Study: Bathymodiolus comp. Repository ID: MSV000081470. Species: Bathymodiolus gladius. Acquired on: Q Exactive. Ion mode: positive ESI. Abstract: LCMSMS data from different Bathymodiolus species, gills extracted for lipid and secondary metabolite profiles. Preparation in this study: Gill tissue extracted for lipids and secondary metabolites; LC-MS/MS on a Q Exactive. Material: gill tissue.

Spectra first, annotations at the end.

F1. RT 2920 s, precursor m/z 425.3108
picco 57.0343 int. 93 [C3H5O+]
picco 57.0706 int. 36
picco 59.0499 int. 1000 [C3H7O+]
picco 69.0705 int. 30
picco 71.0862 int. 38
picco 81.0704 int. 24
picco 83.0860 int. 26
picco 86.0970 int. 48
picco 89.0601 int. 30
picco 95.0863 int. 22
picco 97.1015 int. 25
picco 101.0601 int. 149 [C5H9O2+]
picco 109.1015 int. 39
picco 115.0757 int. 26
picco 117.0913 int. 194 [C6H13O2+]
picco 123.1170 int. 22
picco 175.1328 int. 24
picco 229.1948 int. 23
picco 230.9160 int. 29
picco 256.8947 int. 30
picco 266.2493 int. 29
picco 274.9053 int. 34
picco 338.8032 int. 36
picco 364.7797 int. 23
picco 365.1946 int. 92
picco 411.2589 int. 43
F2. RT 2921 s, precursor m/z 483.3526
picco 57.0342 int. 94 [C3H5O+]
picco 59.0499 int. 1000 [C3H7O+]
picco 89.0602 int. 83 [C4H9O2+]
picco 90.9771 int. 58
picco 101.0601 int. 222 [C5H9O2+]
picco 115.0756 int. 38
picco 117.0912 int. 195 [C6H13O2+]
picco 133.0859 int. 35
picco 175.1330 int. 33
picco 311.2582 int. 35
picco 360.7834 int. 32
picco 437.3018 int. 52
F3. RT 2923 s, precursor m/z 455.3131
picco 57.0706 int. 19 [C4H9+]
picco 59.0499 int. 143 [C3H7O+]
picco 66.9476 int. 58
picco 69.0705 int. 11 [C5H9+]
picco 71.0861 int. 20 [C5H11+]
picco 81.0703 int. 17 [C6H9+]
picco 83.0863 int. 16 [C6H11+]
picco 85.0286 int. 13 [C4H5O2+]
picco 85.1013 int. 14 [C6H13+]
picco 87.0445 int. 16 [C4H7O2+]
picco 89.0601 int. 22
picco 90.9769 int. 56
picco 95.0858 int. 16 [C7H11+]
picco 97.0653 int. 9 [C6H9O+]
picco 97.1015 int. 13 [C7H13+]
picco 101.0599 int. 63 [C5H9O2+]
picco 109.1013 int. 18 [C8H13+]
picco 117.0910 int. 20 [C6H13O2+]
picco 121.1019 int. 10 [C9H13+]
picco 126.0303 int. 9
picco 129.0524 int. 145 [C4H10NaO3+]
picco 131.0699 int. 22 [C6H11O3+]
picco 133.0860 int. 10
picco 150.0648 int. 36
picco 166.0607 int. 17
picco 220.9360 int. 38
picco 304.1823 int. 10
picco 315.0989 int. 9
picco 332.0478 int. 10
picco 348.9921 int. 12
picco 409.2274 int. 13
picco 409.3056 int. 36
picco 423.2874 int. 13 [C26H40NaO3+ loss of CH4O]
picco 437.3015 int. 127
picco 438.3057 int. 35
picco 455.3127 int. 1000 [C27H44NaO4+ precursor]
F4. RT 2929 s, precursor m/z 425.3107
picco 57.0343 int. 79 [C3H5O+]
picco 57.0706 int. 47 [C4H9+]
picco 59.0499 int. 1000 [C3H7O+]
picco 69.0707 int. 23
picco 71.0862 int. 34
picco 81.0704 int. 24
picco 83.0861 int. 34
picco 86.0970 int. 51
picco 89.0602 int. 32
picco 90.9773 int. 24
picco 95.0860 int. 28
picco 97.1017 int. 25
picco 101.0601 int. 173 [C5H9O2+]
picco 115.0760 int. 29
picco 117.0913 int. 202 [C6H13O2+]
picco 133.0857 int. 20
picco 212.9055 int. 31
picco 230.9158 int. 24
picco 256.8953 int. 34
picco 266.2476 int. 37
picco 274.9038 int. 42
picco 338.8026 int. 24
picco 365.1928 int. 69
picco 411.2610 int. 50
F5. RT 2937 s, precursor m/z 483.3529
picco 57.0344 int. 87 [C3H5O+]
picco 57.0706 int. 33
picco 59.0500 int. 1000 [C3H7O+]
picco 89.0602 int. 82 [C4H9O2+]
picco 90.9772 int. 77
picco 101.0600 int. 203 [C5H9O2+]
picco 115.0760 int. 29
picco 117.0912 int. 215 [C6H13O2+]
picco 133.0862 int. 47 [C6H13O3+]
picco 175.1330 int. 33
picco 360.7837 int. 23
F6. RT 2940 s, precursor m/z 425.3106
picco 57.0343 int. 88 [C3H5O+]
picco 57.0708 int. 45 [C4H9+]
picco 59.0500 int. 1000 [C3H7O+]
picco 69.0706 int. 34
picco 71.0862 int. 51 [C5H11+]
picco 81.0705 int. 25
picco 85.1016 int. 22
picco 86.0971 int. 51
picco 89.0601 int. 50 [C4H9O2+]
picco 90.9772 int. 25
picco 95.0861 int. 35
picco 97.1016 int. 22
picco 101.0601 int. 166 [C5H9O2+]
picco 115.0761 int. 21
picco 117.0912 int. 194 [C6H13O2+]
picco 175.1329 int. 21
picco 212.9047 int. 31
picco 230.9159 int. 24
picco 256.8960 int. 24
picco 266.2480 int. 47
picco 268.8931 int. 24
picco 270.8923 int. 26
picco 274.9058 int. 40
picco 284.2592 int. 24
picco 365.1938 int. 84
picco 411.2572 int. 48
F7. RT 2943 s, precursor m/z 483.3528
picco 57.0343 int. 60 [C3H5O+]
picco 59.0499 int. 1000 [C3H7O+]
picco 89.0601 int. 78 [C4H9O2+]
picco 90.9771 int. 78
picco 101.0600 int. 210 [C5H9O2+]
picco 115.0759 int. 31
picco 117.0912 int. 187 [C6H13O2+]
picco 133.0861 int. 54 [C6H13O3+]
picco 334.8064 int. 30
F8. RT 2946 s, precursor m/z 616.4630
picco 51.9716 int. 26
picco 57.0342 int. 59 [C3H5O+]
picco 59.0499 int. 1000 [C3H7O+]
picco 71.0861 int. 30
picco 80.9482 int. 41
picco 87.0446 int. 63 [C4H7O2+]
picco 89.0602 int. 150 [C4H9O2+]
picco 90.9773 int. 173
picco 101.0602 int. 72 [C5H9O2+]
picco 115.0755 int. 119 [C6H11O2+]
picco 117.0911 int. 357 [C6H13O2+]
picco 133.0857 int. 70 [C6H13O3+]
picco 175.1334 int. 47 [C9H19O3+]
picco 317.1447 int. 50 [C11H25O10+]
picco 360.7876 int. 35
picco 364.7801 int. 114
picco 366.7801 int. 31
picco 433.8761 int. 34
picco 435.8712 int. 70
picco 481.1249 int. 34
picco 497.8327 int. 32
F9. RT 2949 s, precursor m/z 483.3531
picco 57.0343 int. 83 [C3H5O+]
picco 59.0499 int. 1000 [C3H7O+]
picco 89.0602 int. 62 [C4H9O2+]
picco 90.9772 int. 54
picco 101.0600 int. 193 [C5H9O2+]
picco 115.0758 int. 34
picco 117.0912 int. 244 [C6H13O2+]
picco 133.0860 int. 37
picco 311.2584 int. 34
picco 334.8086 int. 26
F10. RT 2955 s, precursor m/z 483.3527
picco 57.0343 int. 98 [C3H5O+]
picco 59.0499 int. 1000 [C3H7O+]
picco 89.0603 int. 105 [C4H9O2+]
picco 90.9770 int. 63
picco 101.0600 int. 262 [C5H9O2+]
picco 117.0913 int. 214 [C6H13O2+]
picco 133.0860 int. 50 [C6H13O3+]
picco 311.2578 int. 49
F11. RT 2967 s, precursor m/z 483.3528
picco 57.0342 int. 73 [C3H5O+]
picco 59.0499 int. 1000 [C3H7O+]
picco 89.0604 int. 89 [C4H9O2+]
picco 90.9773 int. 68
picco 101.0601 int. 211 [C5H9O2+]
picco 115.0756 int. 40 [C6H11O2+]
picco 117.0912 int. 188 [C6H13O2+]
picco 133.0863 int. 46 [C6H13O3+]
picco 311.2575 int. 31
F12. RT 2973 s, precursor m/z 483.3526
picco 57.0343 int. 95 [C3H5O+]
picco 59.0499 int. 1000 [C3H7O+]
picco 89.0603 int. 86 [C4H9O2+]
picco 90.9773 int. 66
picco 101.0601 int. 236 [C5H9O2+]
picco 115.0757 int. 21
picco 117.0912 int. 214 [C6H13O2+]
picco 133.0858 int. 44 [C6H13O3+]
picco 311.2573 int. 32
picco 334.8052 int. 22
picco 360.7858 int. 45

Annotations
F1 (425.3108): [M+H]+ of C21H44O8: PPG (7), CC(O)COC(C)COC(C)COC(C)COC(C)COC(C)COC(C)CO, or an isomer much like it. Likely class: Organooxygen compounds.
Possible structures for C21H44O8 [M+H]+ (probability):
- PPG (7), CC(O)COC(C)COC(C)COC(C)COC(C)COC(C)COC(C)CO: 47%
- something else: 53%
F2 (483.3526): [M+H]+ of C24H50O9: PPG (8), CC(O)COC(C)COC(C)COC(C)COC(C)COC(C)COC(C)COC(C)CO, or an isomer much like it. Likely class: Organooxygen compounds.
Possible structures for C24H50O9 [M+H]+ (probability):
- PPG (8), CC(O)COC(C)COC(C)COC(C)COC(C)COC(C)COC(C)COC(C)CO: 43%
- something else: 57%
F3 (455.3131): The ion is C27H44NaO4+. This ion alone may not settle the call. (p = 0.92)
F4 (425.3107): [M+H]+ of C21H44O8: PPG (7), CC(O)COC(C)COC(C)COC(C)COC(C)COC(C)COC(C)CO, or an isomer much like it. Likely class: Organooxygen compounds. (p = 0.91).
Possible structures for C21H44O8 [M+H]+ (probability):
- PPG (7), CC(O)COC(C)COC(C)COC(C)COC(C)COC(C)COC(C)CO: 47%
- something else: 53%
F5 (483.3529): [M+H]+ of C24H50O9: PPG (8), CC(O)COC(C)COC(C)COC(C)COC(C)COC(C)COC(C)COC(C)CO, or an isomer much like it. Likely class: Organooxygen compounds.
Possible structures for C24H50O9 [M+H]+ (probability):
- PPG (8), CC(O)COC(C)COC(C)COC(C)COC(C)COC(C)COC(C)COC(C)CO: 43%
- something else: 57%
F6 (425.3106): [M+H]+ of C21H44O8: PPG (7), CC(O)COC(C)COC(C)COC(C)COC(C)COC(C)COC(C)CO, or an isomer much like it. (p = 0.92).
Possible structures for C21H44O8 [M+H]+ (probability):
- PPG (7), CC(O)COC(C)COC(C)COC(C)COC(C)COC(C)COC(C)CO: 47%
- something else: 53%
F7 (483.3528): [M+H]+ of C24H50O9: PPG (8), CC(O)COC(C)COC(C)COC(C)COC(C)COC(C)COC(C)COC(C)CO, or an isomer much like it. Likely class: Organooxygen compounds.
Possible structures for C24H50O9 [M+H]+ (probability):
- PPG (8), CC(O)COC(C)COC(C)COC(C)COC(C)COC(C)COC(C)COC(C)CO: 43%
- something else: 57%
F8 (616.4630): [M+NH4]+ of C30H62O11: PPG (10), CC(O)COC(C)COC(C)COC(C)COC(C)COC(C)COC(C)COC(C)COC(C)COC(C)CO, or an isomer much like it. Likely class: Organooxygen compounds. (p = 0.91).
Possible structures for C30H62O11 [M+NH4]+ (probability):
- PPG (10), CC(O)COC(C)COC(C)COC(C)COC(C)COC(C)COC(C)COC(C)COC(C)COC(C)CO: 29%
- something else: 71%
F9 (483.3531): [M+H]+ of C24H50O9: PPG (8), CC(O)COC(C)COC(C)COC(C)COC(C)COC(C)COC(C)COC(C)CO, or an isomer much like it. Likely class: Organooxygen compounds. (p = 0.95).
Possible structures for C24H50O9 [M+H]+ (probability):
- PPG (8), CC(O)COC(C)COC(C)COC(C)COC(C)COC(C)COC(C)COC(C)CO: 44%
- something else: 56%
F10 (483.3527): [M+H]+ of C24H50O9: PPG (8), CC(O)COC(C)COC(C)COC(C)COC(C)COC(C)COC(C)COC(C)CO, or an isomer much like it. Likely class: Organooxygen compounds.
Possible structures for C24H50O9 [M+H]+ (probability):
- PPG (8), CC(O)COC(C)COC(C)COC(C)COC(C)COC(C)COC(C)COC(C)CO: 43%
- something else: 57%
F11 (483.3528): [M+H]+ of C24H50O9: PPG (8), CC(O)COC(C)COC(C)COC(C)COC(C)COC(C)COC(C)COC(C)CO, or an isomer much like it. (p = 0.94).
Possible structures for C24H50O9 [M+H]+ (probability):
- PPG (8), CC(O)COC(C)COC(C)COC(C)COC(C)COC(C)COC(C)COC(C)CO: 43%
- something else: 57%
F12 (483.3526): [M+H]+ of C24H50O9: PPG (8), CC(O)COC(C)COC(C)COC(C)COC(C)COC(C)COC(C)COC(C)CO, or an isomer much like it. (p = 0.94).
Possible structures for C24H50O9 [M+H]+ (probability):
- PPG (8), CC(O)COC(C)COC(C)COC(C)COC(C)COC(C)COC(C)COC(C)CO: 43%
- something else: 57%
